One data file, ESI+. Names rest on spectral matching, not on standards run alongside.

{"Id": "F1", "Pepmass": 438.3790, "Z": "1+", "ions": {"89.060": 100, "133.086": 55, "239.148": 25, "74.097": 20, "177.112": 11, "57.071": [10, "C4H9+"], "151.097": [4, "C6H15O4+"], "303.332": 3, "71.086": 3, "195.122": 3, "85.102": 3, "170.015": 3, "254.135": 3, "298.781": 2, "217.797": 2, "274.220": 2}}
Annotation: C23H52NO6+; most likely C23H48O6 as [M+NH4]+. No structure assigned. Elutes at 643 s.
Candidates for C23H48O6 [M+NH4]+, with the chance of each: 0.19 2-[2-[2-[2-(2-tridecoxyethoxy)ethoxy]ethoxy]ethoxy]ethanol, CCCCCCCCCCCCCOCCOCCOCCOCCOCCO; 0.13 CCCCCCCCCCCC(C)OCCOCCOCCOCCOCCO (in silico); 0.68 other

{"Id": "F2", "Pepmass": 163.0979, "Z": "1+", "ions": {"122.072": [100, "C6H8N3+ (C2H3N lost)"], "163.098": [98, "C8H11N4+ precursor"], "81.045": [76, "C4H5N2+ (C4H6N2 lost)"], "54.035": [67, "C3H4N+ (C5H7N3 lost)"], "136.087": [42, "C7H10N3+ (HCN lost)"], "95.061": [11, "C5H7N2+ (C3H4N2 lost)"], "82.053": 11, "123.079": [11, "C6H9N3+•"], "121.076": [5, "C7H9N2+ (CH2N2 lost)"], "107.086": 4, "64.002": 3, "146.071": 3, "140.081": 3, "119.897": 3}}
Annotation: Composition C8H11N4+; not identified further. Elutes at 666 s.

{"Id": "F3", "Pepmass": 299.2006, "Z": "1+", "ions": {"299.201": [100, "C20H27O2+ precursor"], "129.070": [33, "C10H9+ (C10H18O2 lost)"], "171.117": [31, "C13H15+ (C7H12O2 lost)"], "143.085": [30, "C11H11+ (C9H16O2 lost)"], "157.101": [28, "C12H13+ (C8H14O2 lost)"], "81.071": [24, "C6H9+"], "105.070": [21, "C8H9+ (C12H18O2 lost)"], "91.055": [21, "C7H7+"], "197.133": [21, "C15H17+ (C5H10O2 lost)"], "185.133": [20, "C14H17+ (C6H10O2 lost)"], "169.101": [20, "C13H13+ (C7H14O2 lost)"], "119.086": [19, "C9H11+ (C11H16O2 lost)"], "131.086": [19, "C10H11+ (C10H16O2 lost)"], "145.102": [19, "C11H13+ (C9H14O2 lost)"], "117.070": [18, "C9H9+ (C11H18O2 lost)"], "183.117": [17, "C14H15+ (C6H12O2 lost)"], "93.071": [16, "C7H9+"], "95.086": [16, "C7H11+"], "133.101": [16, "C10H13+ (C10H14O2 lost)"], "155.085": [16, "C12H11+ (C8H16O2 lost)"], "281.190": [15, "C20H25O+ (H2O lost)"], "67.055": [15, "C5H7+"]}}
Annotation: Composition C20H27O2+; not identified further. Elutes at 631 s.

{"Id": "F4", "Pepmass": 512.4160, "Z": "1+", "ions": {"89.060": [100, "C4H9O2+"], "133.086": [52, "C6H13O3+"], "177.112": [11, "C8H17O4+"], "327.201": 7, "87.044": 3, "130.087": 2}}
Annotation: C26H58NO8+; most likely C26H54O8 as [M+NH4]+. No structure assigned. Elutes at 622 s.
Candidates for C26H54O8 [M+NH4]+, with the chance of each: 0.32 Dodecylheptaglycol, CCCCCCCCCCCCOCCOCCOCCOCCOCCOCCOCCO; 0.04 CCCCCCCCCCC(C)OCCOCCOCCOCCOCCOCCOCCO (in silico); 0.64 other

{"Id": "F5", "Pepmass": 299.2006, "Z": "1+", "ions": {"299.201": [100, "C20H27O2+ precursor"], "143.086": [58, "C11H11+ (C9H16O2 lost)"], "129.070": [53, "C10H9+ (C10H18O2 lost)"], "171.117": [51, "C13H15+ (C7H12O2 lost)"], "157.101": [42, "C12H13+ (C8H14O2 lost)"], "133.101": [42, "C10H13+ (C10H14O2 lost)"], "105.070": [41, "C8H9+ (C12H18O2 lost)"], "81.070": [31, "C6H9+"], "91.055": [31, "C7H7+"], "169.101": [29, "C13H13+ (C7H14O2 lost)"], "185.132": [29, "C14H17+ (C6H10O2 lost)"], "155.086": [28, "C12H11+ (C8H16O2 lost)"], "197.133": [25, "C15H17+ (C5H10O2 lost)"], "117.070": [25, "C9H9+ (C11H18O2 lost)"], "183.117": [25, "C14H15+ (C6H12O2 lost)"], "93.070": [23, "C7H9+"], "131.086": [23, "C10H11+ (C10H16O2 lost)"], "119.086": [21, "C9H11+ (C11H16O2 lost)"], "79.055": [21, "C6H7+"], "145.101": [19, "C11H13+ (C9H14O2 lost)"], "159.117": [18, "C12H15+ (C8H12O2 lost)"], "199.148": [17, "C15H19+ (C5H8O2 lost)"]}}
Annotation: Composition C20H27O2+; not identified further. Elutes at 637 s.

{"Id": "F6", "Pepmass": 659.4308, "Z": "1+", "ions": {"109.102": [100, "C8H13+"], "67.055": [18, "C5H7+"], "119.086": [16, "C9H11+"], "157.101": [14, "C12H13+"], "107.086": [13, "C8H11+"], "147.080": [13, "C10H11O+"], "93.070": [12, "C7H9+"], "149.096": [12, "C10H13O+"], "145.101": [11, "C11H13+"], "81.071": [10, "C6H9+"], "133.101": [10, "C10H13+"], "143.086": [10, "C11H11+"], "121.101": [10, "C9H13+"], "171.117": [10, "C13H15+"], "105.070": [9, "C8H9+"], "135.081": [9, "C9H11O+"], "159.081": [9, "C11H11O+"], "131.086": [9, "C10H11+"], "91.055": [9, "C7H7+"], "195.117": [9, "C15H15+"], "159.117": [8, "C12H15+"], "95.086": [7, "C7H11+"]}}
Annotation: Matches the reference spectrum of Fucoxanthin. Formula C42H58O6, ion [M+H]+, structure CC(=O)OC1CC(C)(C)C(=C=CC(C)=CC=CC(C)=CC=CC=C(C)C=CC=C(C)C(=O)CC23OC2(C)CC(O)CC3(C)C)C(C)(O)C1. Elutes at 660 s.

{"Id": "F7", "Pepmass": 163.0978, "Z": "1+", "ions": {"122.071": [100, "C6H8N3+ (C2H3N lost)"], "163.098": [78, "C8H11N4+ precursor"], "81.045": [67, "C4H5N2+ (C4H6N2 lost)"], "54.035": [57, "C3H4N+ (C5H7N3 lost)"], "136.087": [44, "C7H10N3+ (HCN lost)"], "123.080": 10, "95.061": [9, "C5H7N2+ (C3H4N2 lost)"], "140.082": 8, "82.053": 6, "109.076": 3, "95.087": 3}}
Annotation: Composition C8H11N4+; not identified further. Elutes at 672 s.

{"Id": "F8", "Pepmass": 299.2006, "Z": "1+", "ions": {"299.201": [100, "C20H27O2+ precursor"], "129.070": [47, "C10H9+ (C10H18O2 lost)"], "143.086": [46, "C11H11+ (C9H16O2 lost)"], "171.117": [42, "C13H15+ (C7H12O2 lost)"], "157.101": [35, "C12H13+ (C8H14O2 lost)"], "133.101": [30, "C10H13+ (C10H14O2 lost)"], "105.070": [27, "C8H9+ (C12H18O2 lost)"], "169.101": [26, "C13H13+ (C7H14O2 lost)"], "185.133": [26, "C14H17+ (C6H10O2 lost)"], "81.070": [25, "C6H9+"], "91.055": [25, "C7H7+"], "155.086": [23, "C12H11+ (C8H16O2 lost)"], "131.086": [22, "C10H11+ (C10H16O2 lost)"], "117.070": [22, "C9H9+ (C11H18O2 lost)"], "183.117": [21, "C14H15+ (C6H12O2 lost)"], "197.133": [21, "C15H17+ (C5H10O2 lost)"], "93.070": [21, "C7H9+"], "119.086": [20, "C9H11+ (C11H16O2 lost)"], "145.101": [18, "C11H13+ (C9H14O2 lost)"], "95.086": [18, "C7H11+"], "79.055": [17, "C6H7+"], "281.190": [16, "C20H25O+ (H2O lost)"]}}
Annotation: Composition C20H27O2+; not identified further. Elutes at 655 s.

{"Id": "F9", "Pepmass": 363.3104, "Z": "1+", "ions": {"89.060": 100, "133.086": 31, "195.123": [19, "C8H19O5+ (C12H24 lost)"], "90.977": 13, "107.071": [7, "C4H11O3+"], "218.205": 6, "151.097": [5, "C6H15O4+"], "177.113": 5, "71.086": 4, "57.071": 3, "158.964": 3, "303.325": 2}}
Annotation: C20H43O5+; most likely C20H42O5 as [M+H]+. No structure assigned. Likely class: Organooxygen compounds. Elutes at 626 s.
Candidates for C20H42O5 [M+H]+, with the chance of each: 0.30 3,6,9,12-Tetraoxatetracosan-1-ol, CCCCCCCCCCCCOCCOCCOCCOCCO; 0.03 2-[2-[2-[2-(3-methylundecoxy)ethoxy]ethoxy]ethoxy]ethanol, CCCCCCCCC(C)CCOCCOCCOCCOCCO; 0.03 2-[2-[2-(2-dodecan-2-yloxyethoxy)ethoxy]ethoxy]ethanol, CCCCCCCCCCC(C)OCCOCCOCCOCCO; 0.64 other

{"Id": "F10", "Pepmass": 567.4199, "Z": "1+", "ions": {"105.070": [100, "C8H9+"], "119.086": [99, "C9H11+"], "145.101": [87, "C11H13+"], "121.101": [81, "C9H13+"], "133.101": [78, "C10H13+"], "93.070": [68, "C7H9+"], "107.086": [65, "C8H11+"], "109.101": [58, "C8H13+"], "81.070": [55, "C6H9+"], "147.117": [52, "C11H15+"], "157.101": [50, "C12H13+"], "159.117": [42, "C12H15+"], "131.086": [42, "C10H11+"], "135.117": [37, "C10H15+"], "95.086": [35, "C7H11+"], "173.132": [32, "C13H17+"], "143.085": [32, "C11H11+"], "171.116": [31, "C13H15+"], "91.055": [29, "C7H7+"], "169.101": [27, "C13H13+"], "197.133": [27, "C15H17+"], "216.846": 27}}
Annotation: Composition C40H55O2+; not identified further. Elutes at 686 s.

{"Id": "F11", "Pepmass": 297.2401, "Z": "1+", "ions": {"297.240": [100, "C16H34NaO3+ precursor"], "57.071": [32, "C4H9+"], "95.086": [31, "C7H11+"], "71.086": [20, "C5H11+"], "109.101": [18, "C8H13+ (C8H21NaO3 lost)"], "279.232": 17, "85.102": [17, "C6H13+"], "79.055": [15, "C6H7+"], "81.070": [14, "C6H9+"], "183.174": [14, "C12H23O+ (C4H11NaO2 lost)"], "83.086": [11, "C6H11+"], "69.071": [10, "C5H9+"], "121.101": [9, "C9H13+ (C7H21NaO3 lost)"], "67.055": [8, "C5H7+"], "107.086": [8, "C8H11+ (C8H23NaO3 lost)"], "93.071": [8, "C7H9+"], "283.031": 7, "251.237": 7, "97.102": [7, "C7H13+"], "135.117": [7, "C10H15+ (C6H19NaO3 lost)"], "97.065": [6, "C6H9O+"], "123.117": [5, "C9H15+ (C7H19NaO3 lost)"]}}
Annotation: C16H34NaO3+; most likely C16H34O3 as [M+Na]+. No structure assigned. Another ion of the same compound would help confirm this. Elutes at 633 s.

{"Id": "F12", "Pepmass": 482.4054, "Z": "1+", "ions": {"89.060": 100, "133.086": 46, "57.071": [15, "C4H9+"], "71.086": [14, "C5H11+"], "177.113": 12, "283.175": [9, "C12H27O7+ (C13H29N lost)"], "74.097": 9, "85.102": [8, "C6H13+"], "73.065": 4, "107.071": 3, "303.320": 3, "130.087": 3, "239.150": 2, "195.121": 2}}
Annotation: C25H56NO7+; most likely C25H52O7 as [M+NH4]+. No structure assigned. Likely class: Organooxygen compounds. Elutes at 644 s.
Candidates for C25H52O7 [M+NH4]+, with the chance of each: 0.30 CCCCCCCCCCCCCOCCOCCOCCOCCOCCOCCO; 0.11 CC(C)CCCCCCCCCCOCCOCCOCCOCCOCCOCCO; 0.59 other

{"Id": "F13", "Pepmass": 163.0978, "Z": "1+", "ions": {"122.072": [100, "C6H8N3+ (C2H3N lost)"], "163.098": [99, "C8H11N4+ precursor"], "54.035": [71, "C3H4N+ (C5H7N3 lost)"], "81.045": [68, "C4H5N2+ (C4H6N2 lost)"], "136.087": [52, "C7H10N3+ (HCN lost)"], "95.061": [13, "C5H7N2+ (C3H4N2 lost)"], "82.053": 12, "123.079": 8, "140.082": 6, "73.029": 5, "121.076": [5, "C7H9N2+ (CH2N2 lost)"], "107.086": 5, "97.076": 4, "74.032": 3, "83.061": 3, "50.916": 3, "78.071": 3, "117.074": 3}}
Annotation: Composition C8H11N4+; not identified further. Elutes at 687 s.

{"Id": "F14", "Pepmass": 600.4682, "Z": "1+", "ions": {"89.060": [100, "C4H9O2+"], "133.086": [33, "C6H13O3+"], "57.071": [25, "C4H9+"], "71.086": [20, "C5H11+"], "85.102": [14, "C6H13+"], "87.045": [7, "C4H7O2+"], "177.112": [7, "C8H17O4+"], "73.065": [5, "C4H9O+"], "97.101": [3, "C7H13+"], "113.133": [3, "C8H17+"], "117.091": [3, "C6H13O2+"], "99.117": [3, "C7H15+"], "131.070": [2, "C6H11O3+"], "74.097": 2}}
Annotation: Polidocanol, C30H62O10, [M+NH4]+, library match (level 2). SMILES CCCCCCCCCCCCOCCOCCOCCOCCOCCOCCOCCOCCOCCO Branching and double-bond position are not determined by this spectrum. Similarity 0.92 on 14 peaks. Elutes at 626 s.

{"Id": "F15", "Pepmass": 570.4578, "Z": "1+", "ions": {"89.060": [100, "C4H9O2+"], "133.086": [46, "C6H13O3+"], "57.071": [11, "C4H9+"], "177.113": [10, "C8H17O4+"], "85.102": [8, "C6H13+"], "71.086": [7, "C5H11+"], "87.045": [5, "C4H7O2+"], "74.097": 5, "73.066": 3, "107.071": 2, "371.227": 2, "303.336": 2, "291.293": 2}}
Annotation: C29H64NO9+; most likely C29H60O9 as [M+NH4]+. No structure assigned. Elutes at 641 s.
Candidates for C29H60O9 [M+NH4]+, with the chance of each: 0.26 CCCCCCCCCCCC(C)OCCOCCOCCOCCOCCOCCOCCOCCO; 0.14 CCCCCCCCCCCCCOCCOCCOCCOCCOCCOCCOCCOCCO; 0.04 CCCCCCCCCCC(CC)OCCOCCOCCOCCOCCOCCOCCOCCO (in silico); 0.03 CCCCCCC(CCCCCC)OCCOCCOCCOCCOCCOCCOCCOCCO (in silico); 0.53 other

{"Id": "F16", "Pepmass": 628.4997, "Z": "1+", "ions": {"89.060": [100, "C4H9O2+"], "133.086": [43, "C6H13O3+"], "74.097": 20, "71.086": [19, "C5H11+"], "57.071": [19, "C4H9+"], "85.102": [13, "C6H13+"], "177.112": 11, "73.065": [7, "C4H9O+"], "91.055": [5, "C7H7+"], "73.029": [5, "C3H5O2+"], "87.045": [4, "C4H7O2+"], "83.086": 4, "87.915": 4, "78.081": 3, "77.942": 3, "191.924": 3, "51.066": 3}}
Annotation: Composition C32H70NO10+; not identified further. Likely class: Organooxygen compounds. Elutes at 654 s.

{"Id": "F17", "Pepmass": 163.0979, "Z": "1+", "ions": {"122.072": [100, "C6H8N3+ (C2H3N lost)"], "163.098": [92, "C8H11N4+ precursor"], "81.045": [65, "C4H5N2+ (C4H6N2 lost)"], "54.035": [62, "C3H4N+ (C5H7N3 lost)"], "136.087": [42, "C7H10N3+ (HCN lost)"], "95.061": [12, "C5H7N2+ (C3H4N2 lost)"], "123.079": [11, "C6H9N3+•"], "82.053": 8, "140.082": 8, "146.072": 4, "121.076": 3, "122.049": 3, "81.071": 2, "107.086": 2, "50.988": 2, "55.952": 2}}
Annotation: Composition C8H11N4+; not identified further. Elutes at 681 s.

{"Id": "F18", "Pepmass": 189.1274, "Z": "1+", "ions": {"189.128": [100, "C13H17O+ precursor"], "147.081": [33, "C10H11O+ (C3H6 lost)"], "133.101": [19, "C10H13+ (C3H4O lost)"], "168.056": 15, "129.070": [11, "C10H9+ (C3H8O lost)"], "119.086": [9, "C9H11+ (C4H6O lost)"], "105.070": [9, "C8H9+ (C5H8O lost)"], "91.054": [7, "C7H7+ (C6H10O lost)"], "107.061": 6, "147.117": [5, "C11H15+ (C2H2O lost)"], "95.094": 4}}
Annotation: Composition C13H17O+; not identified further. Elutes at 639 s.
Candidates, with the chance of each: 0.09 2-[(4-propan-2-ylphenyl)methyl]prop-2-enal, C=C(C=O)Cc1ccc(C(C)C)cc1 as [M+H]+; 0.05 4-(4-isopropylphenyl)butanoic acid, CC(C)c1ccc(CCCC(=O)O)cc1 as [M+H-H2O]+; 0.86 other

{"Id": "F19", "Pepmass": 299.2006, "Z": "1+", "ions": {"299.201": [100, "C20H27O2+ precursor"], "129.070": [48, "C10H9+ (C10H18O2 lost)"], "143.086": [48, "C11H11+ (C9H16O2 lost)"], "171.117": [43, "C13H15+ (C7H12O2 lost)"], "157.101": [36, "C12H13+ (C8H14O2 lost)"], "133.101": [36, "C10H13+ (C10H14O2 lost)"], "105.070": [32, "C8H9+ (C12H18O2 lost)"], "169.101": [27, "C13H13+ (C7H14O2 lost)"], "91.055": [27, "C7H7+"], "117.070": [26, "C9H9+ (C11H18O2 lost)"], "81.071": [25, "C6H9+"], "185.133": [24, "C14H17+ (C6H10O2 lost)"], "155.086": [24, "C12H11+ (C8H16O2 lost)"], "197.133": [24, "C15H17+ (C5H10O2 lost)"], "119.086": [22, "C9H11+ (C11H16O2 lost)"], "131.086": [22, "C10H11+ (C10H16O2 lost)"], "183.117": [22, "C14H15+ (C6H12O2 lost)"], "93.070": [20, "C7H9+"], "95.086": [17, "C7H11+"], "145.101": [17, "C11H13+ (C9H14O2 lost)"], "159.117": [16, "C12H15+ (C8H12O2 lost)"], "79.055": [16, "C6H7+"]}}
Annotation: Composition C20H27O2+; not identified further. Elutes at 643 s.

{"Id": "F20", "Pepmass": 170.0964, "Z": "1+", "ions": {"170.096": [100, "C12H12N+ precursor"], "92.050": [13, "C6H6N+ (C6H6 lost)"], "93.058": [12, "C6H7N+•"], "155.086": 6, "114.127": 5, "133.030": 1}}
Annotation: Composition C12H12N+; not identified further. Elutes at 691 s.

{"Id": "F21", "Pepmass": 394.3529, "Z": "1+", "ions": {"89.060": 100, "133.086": 40, "195.122": [34, "C8H19O5+ (C13H29N lost)"], "216.875": 22, "71.086": [20, "C5H11+"], "57.071": [18, "C4H9+"], "74.097": 16, "85.102": [11, "C6H13+"], "107.070": [10, "C4H11O3+"], "216.850": 9, "151.097": [8, "C6H15O4+"], "177.113": 6, "303.315": 4, "126.024": 4, "122.005": 3, "85.080": 3}}
Annotation: C21H48NO5+; most likely C21H44O5 as [M+NH4]+. No structure assigned. Elutes at 645 s.
Candidates for C21H44O5 [M+NH4]+, with the chance of each: 0.13 2-[2-[2-(2-tridecoxyethoxy)ethoxy]ethoxy]ethanol, CCCCCCCCCCCCCOCCOCCOCCOCCO; 0.06 2-[2-[2-(2-tridecan-7-yloxyethoxy)ethoxy]ethoxy]ethanol, CCCCCCC(CCCCCC)OCCOCCOCCOCCO; 0.04 CCCCCCCCCCCC(C)OCCOCCOCCOCCO (in silico); 0.77 other

{"Id": "F22", "Pepmass": 299.2007, "Z": "1+", "ions": {"299.201": [100, "C20H27O2+ precursor"], "143.086": [44, "C11H11+ (C9H16O2 lost)"], "129.070": [42, "C10H9+ (C10H18O2 lost)"], "81.071": [33, "C6H9+"], "171.117": [33, "C13H15+ (C7H12O2 lost)"], "157.101": [31, "C12H13+ (C8H14O2 lost)"], "133.101": [28, "C10H13+ (C10H14O2 lost)"], "131.085": [28, "C10H11+ (C10H16O2 lost)"], "105.070": [27, "C8H9+ (C12H18O2 lost)"], "199.148": [22, "C15H19+ (C5H8O2 lost)"], "155.086": [22, "C12H11+ (C8H16O2 lost)"], "95.086": [21, "C7H11+"], "185.132": [20, "C14H17+ (C6H10O2 lost)"], "91.054": [19, "C7H7+"], "169.101": [18, "C13H13+ (C7H14O2 lost)"], "117.070": [18, "C9H9+ (C11H18O2 lost)"], "183.116": 18, "197.132": [18, "C15H17+ (C5H10O2 lost)"], "119.086": [17, "C9H11+ (C11H16O2 lost)"], "145.101": [17, "C11H13+ (C9H14O2 lost)"], "281.190": 16, "159.117": [15, "C12H15+ (C8H12O2 lost)"]}}
Annotation: Composition C20H27O2+; not identified further. Elutes at 617 s.

{"Id": "F23", "Pepmass": 202.1075, "Z": "1+", "ions": {"73.029": [100, "C3H5O2+ (C6H11NO2 lost)"], "130.086": [43, "C6H12NO2+ (C3H4O2 lost)"], "202.107": [42, "C9H16NO4+ precursor"], "161.082": [15, "C7H13O4+ (C2H3N lost)"], "84.081": 3, "156.102": 2}}
Annotation: Composition C9H16NO4+; not identified further. Elutes at 685 s.

{"Id": "F24", "Pepmass": 496.4208, "Z": "1+", "ions": {"89.060": 100, "133.086": 50, "283.175": [13, "C12H27O7+"], "177.112": 12, "74.097": 4, "107.071": 3, "195.122": 3, "239.148": 2, "57.071": 2, "130.086": 2}}
Annotation: C26H58NO7+; most likely C26H54O7 as [M+NH4]+. No structure assigned. Elutes at 651 s.
Candidates for C26H54O7 [M+NH4]+, with the chance of each: 0.30 3,6,9,12,15,18-Hexaoxadotriacontan-1-ol, CCCCCCCCCCCCCCOCCOCCOCCOCCOCCOCCO; 0.07 CCCCCCCCCCCCC(C)OCCOCCOCCOCCOCCOCCO (in silico); 0.63 other

{"Id": "F25", "Pepmass": 369.3516, "Z": "1+", "ions": {"147.117": [100, "C11H15+"], "95.086": [94, "C7H11+"], "161.133": [76, "C12H17+"], "369.347": 73, "81.070": [71, "C6H9+"], "109.102": [70, "C8H13+"], "135.117": [60, "C10H15+"], "123.117": [37, "C9H15+"], "149.132": [32, "C11H17+"], "133.101": [30, "C10H13+"], "93.070": [29, "C7H9+"], "83.086": [28, "C6H11+"], "97.101": [27, "C7H13+"], "121.102": [25, "C9H13+"], "67.055": [25, "C5H7+"], "324.326": 24, "175.148": [24, "C13H19+ (C14H26 lost)"], "105.070": [24, "C8H9+"], "57.070": [22, "C4H9+"], "69.071": [21, "C5H9+"], "215.180": [21, "C16H23+ (C11H22 lost)"], "119.086": [20, "C9H11+"]}}
Annotation: Composition C27H45+; not identified further. Elutes at 634 s.

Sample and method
Source given for the study: environmental samples
Mass spectrometer: Q Exactive HF
Preparation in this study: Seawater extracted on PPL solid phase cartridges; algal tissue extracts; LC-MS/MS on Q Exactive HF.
Sample: material: algal tissue extract; setting: kelp forest site 2
Data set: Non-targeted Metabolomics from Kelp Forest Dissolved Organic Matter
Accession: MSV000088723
